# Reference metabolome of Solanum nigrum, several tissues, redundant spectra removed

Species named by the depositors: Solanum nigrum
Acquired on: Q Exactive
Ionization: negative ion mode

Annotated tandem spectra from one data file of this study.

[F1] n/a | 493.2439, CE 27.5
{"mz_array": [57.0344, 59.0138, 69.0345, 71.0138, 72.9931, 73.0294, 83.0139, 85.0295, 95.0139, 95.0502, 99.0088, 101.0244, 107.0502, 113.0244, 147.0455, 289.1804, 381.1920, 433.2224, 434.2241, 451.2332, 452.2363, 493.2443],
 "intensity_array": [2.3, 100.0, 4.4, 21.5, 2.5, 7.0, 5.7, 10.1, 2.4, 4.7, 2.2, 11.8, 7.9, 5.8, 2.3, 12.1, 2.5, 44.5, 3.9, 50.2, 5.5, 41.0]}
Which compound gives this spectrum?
Composition C26H37O9-; not identified further. Confidence 0.98.
Peaks:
m/z 59.0138 C2H3O2-
m/z 69.0345 C4H5O-
m/z 71.0138 C3H3O2-
m/z 73.0294 C3H5O2-
m/z 83.0139 C4H3O2-
m/z 85.0295 C4H5O2-
m/z 95.0502 C6H7O-
m/z 101.0244 C4H5O3-
m/z 107.0502 C7H7O-
m/z 113.0244 C5H5O3-
m/z 493.2443 C26H37O9- precursor

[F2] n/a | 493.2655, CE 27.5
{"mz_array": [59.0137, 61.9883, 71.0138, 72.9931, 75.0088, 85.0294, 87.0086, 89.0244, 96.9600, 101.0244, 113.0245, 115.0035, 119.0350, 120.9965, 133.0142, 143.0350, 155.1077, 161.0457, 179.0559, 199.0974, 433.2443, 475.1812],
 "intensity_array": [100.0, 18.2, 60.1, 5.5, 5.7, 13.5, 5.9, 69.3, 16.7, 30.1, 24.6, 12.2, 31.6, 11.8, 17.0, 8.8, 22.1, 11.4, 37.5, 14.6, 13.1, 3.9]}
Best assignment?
Level 3: related to the [M-H]- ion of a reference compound, CCCCCCCCCCCCOC1OC(CO)C(OC2OC(CO)C(O)C(O)C2O)C(O)C1O, with -CH4 (-16.0313 Da). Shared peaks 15, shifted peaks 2. That gives C23H42O11 ([M-H]-). The link is tentative.
Peaks:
m/z 59.0137 C2H3O2-
m/z 71.0138 C3H3O2-
m/z 72.9931 C2HO3-
m/z 85.0294 C4H5O2-
m/z 87.0086 C3H3O3-
m/z 89.0244 C3H5O3-
m/z 101.0244 C4H5O3-
m/z 113.0245 C5H5O3-
m/z 115.0035 C4H3O4-
m/z 119.0350 C4H7O4-
m/z 133.0142 C4H5O5-
m/z 143.0350 C6H7O4-
m/z 161.0457 C6H9O5-
m/z 179.0559 C6H11O6-

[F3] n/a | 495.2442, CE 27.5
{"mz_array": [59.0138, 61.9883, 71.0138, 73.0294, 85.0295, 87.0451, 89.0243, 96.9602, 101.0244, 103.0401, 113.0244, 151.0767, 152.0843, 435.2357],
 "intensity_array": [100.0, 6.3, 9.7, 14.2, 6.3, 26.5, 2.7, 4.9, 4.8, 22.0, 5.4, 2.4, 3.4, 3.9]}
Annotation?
Composition C22H39O12-; not identified further. Likely class: Fatty Acyls. Confidence 1.00.
Peaks:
m/z 59.0138 C2H3O2-
m/z 71.0138 C3H3O2-
m/z 73.0294 C3H5O2-
m/z 85.0295 C4H5O2-
m/z 87.0451 C4H7O2-
m/z 101.0244 C4H5O3-
m/z 103.0401 C4H7O3-
m/z 113.0244 C5H5O3-

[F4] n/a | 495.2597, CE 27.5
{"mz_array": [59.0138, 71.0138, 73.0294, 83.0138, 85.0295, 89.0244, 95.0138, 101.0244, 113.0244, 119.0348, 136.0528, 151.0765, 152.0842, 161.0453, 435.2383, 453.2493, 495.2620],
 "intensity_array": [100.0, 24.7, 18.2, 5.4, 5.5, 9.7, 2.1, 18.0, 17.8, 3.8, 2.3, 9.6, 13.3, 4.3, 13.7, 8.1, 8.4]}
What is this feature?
Composition C26H39O9-; not identified further. Likely class: Prenol lipids. Confidence 0.99.
Peaks:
m/z 59.0138 C2H3O2-
m/z 71.0138 C3H3O2-
m/z 73.0294 C3H5O2-
m/z 83.0138 C4H3O2-
m/z 85.0295 C4H5O2-
m/z 89.0244 C3H5O3-
m/z 101.0244 C4H5O3-
m/z 113.0244 C5H5O3-
m/z 151.0765 C9H11O2-
m/z 152.0842 C9H12O2-•
m/z 161.0453 C6H9O5-
m/z 453.2493 C24H37O8- (C2H2O lost)
m/z 495.2620 C26H39O9- precursor

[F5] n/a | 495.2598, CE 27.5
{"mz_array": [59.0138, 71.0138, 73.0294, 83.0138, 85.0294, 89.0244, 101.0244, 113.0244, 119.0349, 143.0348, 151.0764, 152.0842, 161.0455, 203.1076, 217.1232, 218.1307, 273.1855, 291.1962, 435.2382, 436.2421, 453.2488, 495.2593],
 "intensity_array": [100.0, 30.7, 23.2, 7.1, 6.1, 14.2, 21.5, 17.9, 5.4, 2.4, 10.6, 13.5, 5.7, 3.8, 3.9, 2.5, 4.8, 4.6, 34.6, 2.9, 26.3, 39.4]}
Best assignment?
Composition C26H39O9-; not identified further. Likely class: Prenol lipids. Confidence 0.99.
Peaks:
m/z 59.0138 C2H3O2-
m/z 71.0138 C3H3O2-
m/z 73.0294 C3H5O2-
m/z 83.0138 C4H3O2-
m/z 85.0294 C4H5O2-
m/z 89.0244 C3H5O3-
m/z 101.0244 C4H5O3-
m/z 113.0244 C5H5O3-
m/z 119.0349 C4H7O4-
m/z 151.0764 C9H11O2-
m/z 152.0842 C9H12O2-•
m/z 161.0455 C6H9O5-
m/z 495.2593 C26H39O9- precursor

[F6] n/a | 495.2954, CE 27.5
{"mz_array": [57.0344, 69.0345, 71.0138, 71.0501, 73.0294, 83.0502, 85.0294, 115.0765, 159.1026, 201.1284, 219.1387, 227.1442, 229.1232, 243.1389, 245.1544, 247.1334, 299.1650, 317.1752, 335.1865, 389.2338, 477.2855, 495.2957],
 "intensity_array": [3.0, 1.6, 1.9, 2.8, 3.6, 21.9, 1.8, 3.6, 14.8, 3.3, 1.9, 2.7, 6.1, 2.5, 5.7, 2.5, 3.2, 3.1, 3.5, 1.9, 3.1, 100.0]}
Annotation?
Likely formula C27H44O8 ([M-H]-, ion C27H43O8-). Likely class: Steroids and steroid derivatives. Confidence 1.00.
Peaks:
m/z 57.0344 C3H5O-
m/z 69.0345 C4H5O-
m/z 71.0138 C3H3O2-
m/z 71.0501 C4H7O-
m/z 73.0294 C3H5O2-
m/z 83.0502 C5H7O-
m/z 85.0294 C4H5O2-
m/z 115.0765 C6H11O2-
m/z 159.1026 C8H15O3-
m/z 201.1284 C14H17O-
m/z 219.1387 C14H19O2-
m/z 227.1442 C16H19O-
m/z 229.1232 C15H17O2-
m/z 243.1389 C16H19O2-
m/z 245.1544 C16H21O2-
m/z 335.1865 C19H27O5- (C8H16O3 lost)
m/z 389.2338 C23H33O5- (C4H10O3 lost)
m/z 477.2855 C27H41O7- (H2O lost)
m/z 495.2957 C27H43O8- precursor

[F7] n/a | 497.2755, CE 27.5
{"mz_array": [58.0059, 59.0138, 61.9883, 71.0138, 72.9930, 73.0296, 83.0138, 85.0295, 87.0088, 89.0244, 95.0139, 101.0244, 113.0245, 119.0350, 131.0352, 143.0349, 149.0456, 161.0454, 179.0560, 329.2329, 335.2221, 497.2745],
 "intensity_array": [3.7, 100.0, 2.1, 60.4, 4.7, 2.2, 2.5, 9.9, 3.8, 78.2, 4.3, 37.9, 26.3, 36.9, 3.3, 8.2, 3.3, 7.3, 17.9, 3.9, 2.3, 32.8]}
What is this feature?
Best ion formula, uncertain: C26H41O9-. Confidence 0.64.
Peaks:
m/z 59.0138 C2H3O2-
m/z 71.0138 C3H3O2-
m/z 72.9930 C2HO3-
m/z 85.0295 C4H5O2-
m/z 89.0244 C3H5O3-
m/z 95.0139 C5H3O2-
m/z 101.0244 C4H5O3-
m/z 113.0245 C5H5O3-
m/z 119.0350 C4H7O4-
m/z 143.0349 C6H7O4-
m/z 161.0454 C6H9O5-
m/z 179.0560 C6H11O6-
m/z 497.2745 C26H41O9- precursor

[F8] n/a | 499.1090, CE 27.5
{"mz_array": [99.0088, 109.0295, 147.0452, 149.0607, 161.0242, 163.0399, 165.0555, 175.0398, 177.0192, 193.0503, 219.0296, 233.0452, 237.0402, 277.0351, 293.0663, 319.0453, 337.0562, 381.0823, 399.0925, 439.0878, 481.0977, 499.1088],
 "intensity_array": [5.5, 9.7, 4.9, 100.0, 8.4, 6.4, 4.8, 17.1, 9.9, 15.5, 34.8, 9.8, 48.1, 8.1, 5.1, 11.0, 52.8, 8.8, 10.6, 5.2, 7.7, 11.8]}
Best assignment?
Likely formula C21H24O14 ([M-H]-, ion C21H23O14-). Confidence 0.99.
Peaks:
m/z 99.0088 C4H3O3-
m/z 109.0295 C6H5O2-
m/z 147.0452 C9H7O2-
m/z 149.0607 C9H9O2-
m/z 161.0242 C9H5O3-
m/z 163.0399 C9H7O3-
m/z 165.0555 C9H9O3-
m/z 175.0398 C10H7O3-
m/z 177.0192 C9H5O4-
m/z 193.0503 C10H9O4-
m/z 219.0296 C11H7O5-
m/z 237.0402 C11H9O6-
m/z 499.1088 C21H23O14- precursor
